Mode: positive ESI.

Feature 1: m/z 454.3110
* 99.038,32
* 107.082,67
* 119.083,30
* 133.098,35
* 315.225,37
* 337.257,54 <C17H37O6+>
* 355.263,1000 <C24H35O2+ loss of CH9NO4>
* 356.270,146
* 373.271,137 <C24H37O3+ loss of CH7NO3>
* 374.274,33
* 401.270,444 <C25H37O4+ loss of 2 H2O + NH3>
* 402.262,39
* 452.308,36
* 454.312,191 <precursor>
ID: Ion C25H44NO6+, likely [M+NH4]+ of C25H40O6; structure open. Class: Steroids and steroid derivatives. (p = 0.94). Observed at 1174 s.
Ranked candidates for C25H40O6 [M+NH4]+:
- CC(CCC(=O)O)C1CCC2C3C(O)CC4CC(OC=O)CCC4(C)C3CC(O)C12C (in silico) (8%)
- CC(CC(C(=O)O)C(=O)O)C1CCC2C3CCC4CC(O)CCC4(C)C3CC(O)C12C (6%)
- not listed (86%)

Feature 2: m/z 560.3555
* 111.042,195 <C4H6F3+>
* 121.088,43
* 267.187,56
* 297.225,52 <C13H28F3N4+>
* 314.234,52
* 321.244,46
* 339.265,208 <C24H35O+>
* 340.275,60
* 412.305,57 <C24H38N5O+>
* 414.297,1000
* 415.295,215
* 424.284,43
* 428.305,46
* 432.306,143
* 477.216,45
* 506.308,74 <C27H39F3N5O+ loss of C4H6>
* 508.331,58
* 558.403,45
ID: Best formula C31H44F3N5O as [M+H]+; not identified further. Observed at 1159 s.

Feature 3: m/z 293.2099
* 91.049,47
* 93.072,72
* 95.086,49 <C7H11+>
* 103.055,52 <C8H7+>
* 105.066,167
* 106.068,36
* 107.081,52
* 109.061,67 <C5H10NaO+>
* 117.067,59
* 119.080,65
* 130.065,59
* 131.097,52
* 136.109,47
* 257.173,35
* 275.199,1000 <C16H28NaO2+ loss of H2O>
* 276.199,182
* 277.218,73
* 293.213,336
ID: Composition C16H30NaO3+; not identified further. This ion alone may not settle the call. (p = 0.93). Observed at 1181 s.

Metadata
Source: Bacillus axarquiensis
Instrument: micrOTOF-Q II
Material: bacterial culture extract
Extract: ethyl acetate
Method: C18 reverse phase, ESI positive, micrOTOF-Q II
Insecticidal activity class: C
Medium: A1 liquid medium
Project: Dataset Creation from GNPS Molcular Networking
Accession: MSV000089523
